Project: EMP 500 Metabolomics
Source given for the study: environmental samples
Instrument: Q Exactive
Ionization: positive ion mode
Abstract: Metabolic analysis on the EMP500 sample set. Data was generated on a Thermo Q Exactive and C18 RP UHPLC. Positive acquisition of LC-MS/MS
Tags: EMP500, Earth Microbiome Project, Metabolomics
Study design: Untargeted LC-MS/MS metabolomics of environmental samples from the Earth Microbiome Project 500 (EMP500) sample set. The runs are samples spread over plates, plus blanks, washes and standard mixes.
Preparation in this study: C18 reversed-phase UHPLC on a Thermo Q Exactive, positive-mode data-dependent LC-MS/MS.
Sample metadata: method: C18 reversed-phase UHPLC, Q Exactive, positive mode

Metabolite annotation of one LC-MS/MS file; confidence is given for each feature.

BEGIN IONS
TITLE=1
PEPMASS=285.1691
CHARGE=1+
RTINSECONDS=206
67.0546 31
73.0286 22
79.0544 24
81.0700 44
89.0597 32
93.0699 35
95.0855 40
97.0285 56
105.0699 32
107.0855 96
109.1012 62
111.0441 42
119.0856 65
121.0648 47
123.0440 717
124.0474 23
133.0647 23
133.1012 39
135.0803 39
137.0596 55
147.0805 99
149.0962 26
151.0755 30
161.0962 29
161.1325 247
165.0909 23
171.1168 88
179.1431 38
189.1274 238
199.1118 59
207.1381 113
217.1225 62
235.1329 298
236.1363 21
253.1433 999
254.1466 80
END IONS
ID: Composition C15H25O5+; not identified further.
Peak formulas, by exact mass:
- 253.1433 C14H21O4+ (CH4O lost)
- 235.1329 C14H19O3+ (CH6O2 lost)
- 217.1225 C14H17O2+ (CH8O3 lost)
- 207.1381 C13H19O2+ (C2H6O3 lost)
- 199.1118 C14H15O+ (CH10O4 lost)
- 189.1274 C13H17O+ (C2H8O4 lost)
- 171.1168 C13H15+ (C2H10O5 lost)
- 161.1325 C12H17+ (C3H8O5 lost)
- 147.0805 C10H11O+ (C5H14O4 lost)
- 137.0596 C8H9O2+ (C7H16O3 lost)
- 123.0440 C7H7O2+ (C8H18O3 lost)
- 121.0648 C8H9O+ (C7H16O4 lost)
- 119.0856 C9H11+ (C6H14O5 lost)
- 111.0441 C6H7O2+ (C9H18O3 lost)
- 109.1012 C8H13+ (C7H12O5 lost)
- 107.0855 C8H11+ (C7H14O5 lost)
- 97.0285 C5H5O2+ (C10H20O3 lost)
- 81.0700 C6H9+

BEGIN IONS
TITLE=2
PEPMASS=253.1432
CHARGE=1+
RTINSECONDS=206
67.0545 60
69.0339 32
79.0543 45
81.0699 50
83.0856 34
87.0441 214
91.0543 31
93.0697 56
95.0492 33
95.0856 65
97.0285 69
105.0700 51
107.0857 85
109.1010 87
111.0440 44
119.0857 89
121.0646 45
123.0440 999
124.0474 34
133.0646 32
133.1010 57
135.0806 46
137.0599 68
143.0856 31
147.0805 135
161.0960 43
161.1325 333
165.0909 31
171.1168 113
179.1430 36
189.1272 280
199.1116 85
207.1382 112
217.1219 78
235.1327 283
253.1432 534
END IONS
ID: Composition C14H21O4+; not identified further.
Peak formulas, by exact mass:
- 253.1432 C14H21O4+ precursor
- 235.1327 C14H19O3+ (H2O lost)
- 217.1219 C14H17O2+ (2 H2O lost)
- 207.1382 C13H19O2+ (CH2O2 lost)
- 199.1116 C14H15O+ (3 H2O lost)
- 189.1272 C13H17O+ (CH2O2 + H2O lost)
- 171.1168 C13H15+ (CH6O4 lost)
- 161.1325 C12H17+ (C2H4O4 lost)
- 161.0960 C11H13O+ (C3H8O3 lost)
- 147.0805 C10H11O+ (C4H10O3 lost)
- 137.0599 C8H9O2+ (C6H12O2 lost)
- 135.0806 C9H11O+ (C5H10O3 lost)
- 133.1010 C10H13+ (C4H8O4 lost)
- 123.0440 C7H7O2+ (C7H14O2 lost)
- 121.0646 C8H9O+ (C6H12O3 lost)
- 119.0857 C9H11+ (C5H10O4 lost)
- 111.0440 C6H7O2+ (C8H14O2 lost)
- 109.1010 C8H13+ (C6H8O4 lost)
- 107.0857 C8H11+ (C6H10O4 lost)
- 105.0700 C8H9+ (C6H12O4 lost)
- 97.0285 C5H5O2+ (C9H16O2 lost)
- 95.0856 C7H11+ (C7H10O4 lost)
- 93.0697 C7H9+ (C7H12O4 lost)
- 87.0441 C4H7O2+ (C10H14O2 lost)
- 81.0699 C6H9+ (C8H12O4 lost)
- 79.0543 C6H7+ (C8H14O4 lost)
- 67.0545 C5H7+ (C9H14O4 lost)

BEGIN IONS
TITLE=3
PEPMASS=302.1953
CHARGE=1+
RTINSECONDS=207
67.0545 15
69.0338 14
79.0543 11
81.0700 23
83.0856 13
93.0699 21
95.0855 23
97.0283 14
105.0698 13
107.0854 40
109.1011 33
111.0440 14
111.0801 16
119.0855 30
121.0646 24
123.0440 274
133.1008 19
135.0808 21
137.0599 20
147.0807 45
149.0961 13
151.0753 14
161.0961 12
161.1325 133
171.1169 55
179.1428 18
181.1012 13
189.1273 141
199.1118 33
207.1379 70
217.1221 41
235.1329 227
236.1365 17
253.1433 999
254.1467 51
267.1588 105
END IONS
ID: Likely formula C15H24O5 ([M+NH4]+, ion C15H28NO5+).
Peak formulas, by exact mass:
- 267.1588 C15H23O4+ (H2O + NH3 lost)
- 253.1433 C14H21O4+ (CH7NO lost)
- 235.1329 C14H19O3+ (CH9NO2 lost)
- 217.1221 C14H17O2+ (CH11NO3 lost)
- 207.1379 C13H19O2+ (C2H9NO3 lost)
- 189.1273 C13H17O+ (C2H11NO4 lost)
- 171.1169 C13H15+ (C2H13NO5 lost)
- 161.1325 C12H17+ (C3H11NO5 lost)
- 147.0807 C10H11O+ (C5H17NO4 lost)
- 123.0440 C7H7O2+ (C8H21NO3 lost)
- 107.0854 C8H11+ (C7H17NO5 lost)

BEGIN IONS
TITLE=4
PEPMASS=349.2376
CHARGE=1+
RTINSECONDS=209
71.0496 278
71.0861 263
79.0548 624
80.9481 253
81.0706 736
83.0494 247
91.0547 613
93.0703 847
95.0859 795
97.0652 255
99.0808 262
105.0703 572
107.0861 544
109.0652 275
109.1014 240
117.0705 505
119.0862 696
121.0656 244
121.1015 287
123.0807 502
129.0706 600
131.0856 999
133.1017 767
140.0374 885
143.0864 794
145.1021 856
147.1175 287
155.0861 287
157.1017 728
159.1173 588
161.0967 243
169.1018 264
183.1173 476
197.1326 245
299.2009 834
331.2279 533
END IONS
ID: Composition C21H33O4+; not identified further.
Peak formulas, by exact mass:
- 331.2279 C21H31O3+ (H2O lost)
- 299.2009 C20H27O2+ (CH6O2 lost)
- 183.1173 C14H15+ (C7H18O4 lost)
- 169.1018 C13H13+ (C8H20O4 lost)
- 161.0967 C11H13O+ (C10H20O3 lost)
- 159.1173 C12H15+ (C9H18O4 lost)
- 157.1017 C12H13+ (C9H20O4 lost)
- 155.0861 C12H11+ (C9H22O4 lost)
- 147.1175 C11H15+
- 145.1021 C11H13+
- 143.0864 C11H11+
- 133.1017 C10H13+
- 131.0856 C10H11+
- 129.0706 C10H9+
- 123.0807 C8H11O+
- 121.1015 C9H13+
- 121.0656 C8H9O+
- 119.0862 C9H11+
- 117.0705 C9H9+
- 109.1014 C8H13+
- 109.0652 C7H9O+
- 107.0861 C8H11+
- 105.0703 C8H9+
- 99.0808 C6H11O+
- 97.0652 C6H9O+
- 95.0859 C7H11+
- 93.0703 C7H9+
- 91.0547 C7H7+
- 83.0494 C5H7O+
- 81.0706 C6H9+
- 79.0548 C6H7+
- 71.0861 C5H11+
- 71.0496 C4H7O+

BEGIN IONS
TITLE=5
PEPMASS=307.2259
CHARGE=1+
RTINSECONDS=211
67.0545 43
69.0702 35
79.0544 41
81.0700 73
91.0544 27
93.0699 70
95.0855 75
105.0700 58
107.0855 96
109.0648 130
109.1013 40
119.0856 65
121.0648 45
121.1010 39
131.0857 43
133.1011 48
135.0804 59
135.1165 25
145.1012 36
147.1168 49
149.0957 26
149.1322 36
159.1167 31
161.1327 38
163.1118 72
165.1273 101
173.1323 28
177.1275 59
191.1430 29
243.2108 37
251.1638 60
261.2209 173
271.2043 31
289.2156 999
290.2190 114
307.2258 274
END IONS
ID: Composition C19H31O3+; not identified further.
Peak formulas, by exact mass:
- 307.2258 C19H31O3+ precursor
- 289.2156 C19H29O2+ (H2O lost)
- 261.2209 C18H29O+ (CH2O2 lost)
- 251.1638 C15H23O3+ (C4H8 lost)
- 177.1275 C12H17O+ (C7H14O2 lost)
- 165.1273 C11H17O+ (C8H14O2 lost)
- 163.1118 C11H15O+ (C8H16O2 lost)
- 147.1168 C11H15+ (C8H16O3 lost)
- 135.0804 C9H11O+ (C10H20O2 lost)
- 133.1011 C10H13+ (C9H18O3 lost)
- 131.0857 C10H11+ (C9H20O3 lost)
- 121.0648 C8H9O+ (C11H22O2 lost)
- 119.0856 C9H11+ (C10H20O3 lost)
- 109.0648 C7H9O+ (C12H22O2 lost)
- 107.0855 C8H11+
- 105.0700 C8H9+
- 95.0855 C7H11+
- 93.0699 C7H9+
- 81.0700 C6H9+
- 79.0544 C6H7+
- 67.0545 C5H7+

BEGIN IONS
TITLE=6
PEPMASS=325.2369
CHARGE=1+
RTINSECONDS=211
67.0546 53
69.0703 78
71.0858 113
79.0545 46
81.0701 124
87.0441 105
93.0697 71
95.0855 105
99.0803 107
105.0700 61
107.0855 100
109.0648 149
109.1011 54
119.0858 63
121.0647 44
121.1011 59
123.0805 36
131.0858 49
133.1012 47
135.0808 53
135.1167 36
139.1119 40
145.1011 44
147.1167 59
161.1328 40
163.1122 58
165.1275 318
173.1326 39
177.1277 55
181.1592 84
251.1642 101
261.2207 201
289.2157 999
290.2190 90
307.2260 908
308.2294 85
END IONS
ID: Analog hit: FA 18:2;O | [M+H]+ | delta +27.9949 | +CO. Likely C19H32O4, observed as [M+H]+. The scaffold is a hypothesis.
Peak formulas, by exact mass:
- 307.2260 C19H31O3+ (H2O lost)
- 289.2157 C19H29O2+ (2 H2O lost)
- 261.2207 C18H29O+ (CH2O2 + H2O lost)
- 251.1642 C15H23O3+ (C4H10O lost)
- 181.1592 C12H21O+ (C7H12O3 lost)
- 177.1277 C12H17O+ (C7H16O3 lost)
- 173.1326 C13H17+ (C6H16O4 lost)
- 165.1275 C11H17O+ (C8H16O3 lost)
- 163.1122 C11H15O+ (C8H18O3 lost)
- 161.1328 C12H17+ (C7H16O4 lost)
- 147.1167 C11H15+ (C8H18O4 lost)
- 145.1011 C11H13+ (C8H20O4 lost)
- 139.1119 C9H15O+ (C10H18O3 lost)
- 135.1167 C10H15+ (C9H18O4 lost)
- 135.0808 C9H11O+ (C10H22O3 lost)
- 133.1012 C10H13+ (C9H20O4 lost)
- 131.0858 C10H11+ (C9H22O4 lost)
- 123.0805 C8H11O+
- 121.1011 C9H13+
- 121.0647 C8H9O+
- 119.0858 C9H11+
- 109.1011 C8H13+
- 109.0648 C7H9O+
- 107.0855 C8H11+
- 105.0700 C8H9+
- 99.0803 C6H11O+
- 95.0855 C7H11+
- 93.0697 C7H9+
- 81.0701 C6H9+
- 79.0545 C6H7+

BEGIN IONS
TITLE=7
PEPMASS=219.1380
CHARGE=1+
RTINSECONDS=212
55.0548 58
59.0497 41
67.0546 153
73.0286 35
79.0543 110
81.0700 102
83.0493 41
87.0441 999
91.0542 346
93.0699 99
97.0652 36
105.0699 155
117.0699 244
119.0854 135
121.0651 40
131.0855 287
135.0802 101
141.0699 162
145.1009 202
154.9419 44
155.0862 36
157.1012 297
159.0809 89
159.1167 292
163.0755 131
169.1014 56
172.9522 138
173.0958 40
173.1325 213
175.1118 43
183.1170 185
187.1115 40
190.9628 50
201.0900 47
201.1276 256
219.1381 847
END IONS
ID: Composition C14H19O2+; not identified further.
Peak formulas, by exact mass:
- 219.1381 C14H19O2+ precursor
- 201.1276 C14H17O+ (H2O lost)
- 187.1115 C13H15O+ (CH4O lost)
- 183.1170 C14H15+ (2 H2O lost)
- 175.1118 C12H15O+ (C2H4O lost)
- 173.1325 C13H17+ (CH2O2 lost)
- 169.1014 C13H13+ (CH6O2 lost)
- 163.0755 C10H11O2+ (C4H8 lost)
- 159.1167 C12H15+ (C2H4O2 lost)
- 159.0809 C11H11O+ (C3H8O lost)
- 157.1012 C12H13+ (C2H6O2 lost)
- 145.1009 C11H13+ (C3H6O2 lost)
- 141.0699 C11H9+ (C3H10O2 lost)
- 135.0802 C9H11O+ (C5H8O lost)
- 131.0855 C10H11+ (C4H8O2 lost)
- 121.0651 C8H9O+ (C6H10O lost)
- 119.0854 C9H11+ (C5H8O2 lost)
- 117.0699 C9H9+ (C5H10O2 lost)
- 105.0699 C8H9+ (C6H10O2 lost)
- 93.0699 C7H9+ (C7H10O2 lost)
- 91.0542 C7H7+ (C7H12O2 lost)
- 87.0441 C4H7O2+ (C10H12 lost)
- 83.0493 C5H7O+ (C9H12O lost)
- 81.0700 C6H9+ (C8H10O2 lost)
- 79.0543 C6H7+ (C8H12O2 lost)
- 67.0546 C5H7+ (C9H12O2 lost)
- 59.0497 C3H7O+ (C11H12O lost)
- 55.0548 C4H7+ (C10H12O2 lost)

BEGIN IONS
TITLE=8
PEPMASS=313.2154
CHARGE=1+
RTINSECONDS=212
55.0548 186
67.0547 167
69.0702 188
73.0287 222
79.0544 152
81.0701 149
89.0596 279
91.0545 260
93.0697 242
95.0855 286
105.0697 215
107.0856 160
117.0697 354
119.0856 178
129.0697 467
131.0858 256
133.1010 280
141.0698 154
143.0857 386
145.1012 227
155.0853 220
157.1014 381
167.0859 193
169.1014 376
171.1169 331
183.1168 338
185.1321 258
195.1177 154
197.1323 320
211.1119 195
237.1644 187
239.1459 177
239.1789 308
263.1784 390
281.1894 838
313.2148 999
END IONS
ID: Composition C21H29O2+; not identified further.
Peak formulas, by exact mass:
- 313.2148 C21H29O2+ precursor
- 281.1894 C20H25O+ (CH4O lost)
- 263.1784 C20H23+ (CH6O2 lost)
- 239.1789 C18H23+ (C3H6O2 lost)
- 237.1644 C18H21+ (C3H8O2 lost)
- 211.1119 C15H15O+ (C6H14O lost)
- 197.1323 C15H17+ (C6H12O2 lost)
- 195.1177 C15H15+ (C6H14O2 lost)
- 185.1321 C14H17+ (C7H12O2 lost)
- 183.1168 C14H15+ (C7H14O2 lost)
- 171.1169 C13H15+ (C8H14O2 lost)
- 169.1014 C13H13+ (C8H16O2 lost)
- 167.0859 C13H11+ (C8H18O2 lost)
- 157.1014 C12H13+ (C9H16O2 lost)
- 155.0853 C12H11+ (C9H18O2 lost)
- 145.1012 C11H13+ (C10H16O2 lost)
- 143.0857 C11H11+ (C10H18O2 lost)
- 141.0698 C11H9+ (C10H20O2 lost)
- 133.1010 C10H13+ (C11H16O2 lost)
- 131.0858 C10H11+ (C11H18O2 lost)
- 129.0697 C10H9+ (C11H20O2 lost)
- 119.0856 C9H11+ (C12H18O2 lost)
- 117.0697 C9H9+ (C12H20O2 lost)
- 107.0856 C8H11+
- 105.0697 C8H9+
- 95.0855 C7H11+
- 93.0697 C7H9+
- 91.0545 C7H7+
- 81.0701 C6H9+
- 79.0544 C6H7+
- 73.0287 C3H5O2+
- 69.0702 C5H9+
- 67.0547 C5H7+
- 55.0548 C4H7+

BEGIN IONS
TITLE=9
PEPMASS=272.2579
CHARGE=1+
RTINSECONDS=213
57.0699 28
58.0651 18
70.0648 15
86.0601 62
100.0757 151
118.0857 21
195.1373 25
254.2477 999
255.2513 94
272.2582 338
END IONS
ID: Likely formula C16H33NO2 ([M+H]+, ion C16H34NO2+).
Peak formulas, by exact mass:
- 272.2582 C16H34NO2+ precursor
- 254.2477 C16H32NO+ (H2O lost)
- 100.0757 C5H10NO+ (C11H24O lost)
- 86.0601 C4H8NO+ (C12H26O lost)
Candidates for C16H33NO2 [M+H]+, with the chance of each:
- 0.11 CCCCCCCCCCCCN1CCOC(O)C1 (in silico)
- 0.89 something else

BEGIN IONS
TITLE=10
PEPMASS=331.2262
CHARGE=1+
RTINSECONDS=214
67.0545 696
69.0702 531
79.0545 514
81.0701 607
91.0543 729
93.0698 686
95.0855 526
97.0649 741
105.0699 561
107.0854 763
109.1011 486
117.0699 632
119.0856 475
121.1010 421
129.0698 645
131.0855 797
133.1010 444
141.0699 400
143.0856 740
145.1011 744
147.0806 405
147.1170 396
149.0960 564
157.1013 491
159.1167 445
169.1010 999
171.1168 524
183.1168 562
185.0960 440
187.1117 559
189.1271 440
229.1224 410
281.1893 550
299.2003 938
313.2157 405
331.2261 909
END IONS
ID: Composition C21H31O3+; not identified further.
Peak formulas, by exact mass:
- 331.2261 C21H31O3+ precursor
- 313.2157 C21H29O2+ (H2O lost)
- 299.2003 C20H27O2+ (CH4O lost)
- 281.1893 C20H25O+ (CH6O2 lost)
- 229.1224 C15H17O2+ (C6H14O lost)
- 189.1271 C13H17O+ (C8H14O2 lost)
- 187.1117 C13H15O+ (C8H16O2 lost)
- 185.0960 C13H13O+ (C8H18O2 lost)
- 183.1168 C14H15+ (C7H16O3 lost)
- 171.1168 C13H15+ (C8H16O3 lost)
- 169.1010 C13H13+ (C8H18O3 lost)
- 159.1167 C12H15+ (C9H16O3 lost)
- 157.1013 C12H13+ (C9H18O3 lost)
- 149.0960 C10H13O+ (C11H18O2 lost)
- 147.1170 C11H15+ (C10H16O3 lost)
- 147.0806 C10H11O+ (C11H20O2 lost)
- 145.1011 C11H13+ (C10H18O3 lost)
- 143.0856 C11H11+ (C10H20O3 lost)
- 141.0699 C11H9+ (C10H22O3 lost)
- 133.1010 C10H13+ (C11H18O3 lost)
- 131.0855 C10H11+
- 129.0698 C10H9+
- 121.1010 C9H13+
- 119.0856 C9H11+
- 117.0699 C9H9+
- 109.1011 C8H13+
- 107.0854 C8H11+
- 105.0699 C8H9+
- 97.0649 C6H9O+
- 95.0855 C7H11+
- 93.0698 C7H9+
- 91.0543 C7H7+
- 81.0701 C6H9+
- 79.0545 C6H7+
- 69.0702 C5H9+
- 67.0545 C5H7+

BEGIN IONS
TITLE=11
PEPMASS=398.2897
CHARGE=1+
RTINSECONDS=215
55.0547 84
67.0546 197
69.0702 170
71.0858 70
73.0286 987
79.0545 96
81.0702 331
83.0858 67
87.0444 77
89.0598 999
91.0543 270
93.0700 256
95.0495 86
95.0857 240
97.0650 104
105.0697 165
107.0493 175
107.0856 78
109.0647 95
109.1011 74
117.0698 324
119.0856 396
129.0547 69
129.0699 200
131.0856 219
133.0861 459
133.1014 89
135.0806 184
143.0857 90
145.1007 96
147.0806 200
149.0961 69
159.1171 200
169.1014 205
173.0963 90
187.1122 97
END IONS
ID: Composition C22H40NO5+; not identified further.
Peak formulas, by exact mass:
- 187.1122 C13H15O+
- 173.0963 C12H13O+
- 169.1014 C13H13+
- 159.1171 C12H15+
- 149.0961 C10H13O+
- 147.0806 C10H11O+
- 145.1007 C11H13+
- 143.0857 C11H11+
- 135.0806 C9H11O+
- 133.1014 C10H13+
- 131.0856 C10H11+
- 129.0699 C10H9+
- 129.0547 C6H9O3+
- 119.0856 C9H11+
- 117.0698 C9H9+
- 109.1011 C8H13+
- 109.0647 C7H9O+
- 107.0856 C8H11+
- 107.0493 C7H7O+
- 105.0697 C8H9+
- 97.0650 C6H9O+
- 95.0857 C7H11+
- 95.0495 C6H7O+
- 93.0700 C7H9+
- 91.0543 C7H7+
- 87.0444 C4H7O2+
- 83.0858 C6H11+
- 81.0702 C6H9+
- 79.0545 C6H7+
- 73.0286 C3H5O2+
- 71.0858 C5H11+
- 69.0702 C5H9+
- 67.0546 C5H7+
- 55.0547 C4H7+

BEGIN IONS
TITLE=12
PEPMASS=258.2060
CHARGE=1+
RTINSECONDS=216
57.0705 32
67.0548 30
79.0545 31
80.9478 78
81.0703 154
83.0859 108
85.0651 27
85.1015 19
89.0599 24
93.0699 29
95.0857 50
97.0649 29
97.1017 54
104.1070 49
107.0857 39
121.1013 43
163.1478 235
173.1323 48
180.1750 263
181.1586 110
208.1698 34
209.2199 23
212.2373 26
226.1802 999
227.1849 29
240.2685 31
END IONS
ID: Likely formula C14H27NO3 ([M+H]+, ion C14H28NO3+). Class: Fatty Acyls.
Peak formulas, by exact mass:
- 226.1802 C13H24NO2+ (CH4O lost)
- 181.1586 C12H21O+ (C2H7NO2 lost)
- 180.1750 C12H22N+ (C2H6O3 lost)
- 173.1323 C13H17+ (CH11NO3 lost)
- 163.1478 C12H19+ (C2H9NO3 lost)
- 121.1013 C9H13+ (C5H15NO3 lost)
- 104.1070 C5H14NO+ (C9H14O2 lost)
- 97.1017 C7H13+ (C7H15NO3 lost)
- 95.0857 C7H11+ (C7H17NO3 lost)
- 83.0859 C6H11+ (C8H17NO3 lost)
- 81.0703 C6H9+ (C8H19NO3 lost)
Candidates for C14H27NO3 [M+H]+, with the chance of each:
- 0.09 COC(=O)CCCCCCCCCCCC(N)=O (in silico)
- 0.03 14-amino-14-oxotetradecanoic acid, NC(=O)CCCCCCCCCCCCC(=O)O (in silico)
- 0.88 something else
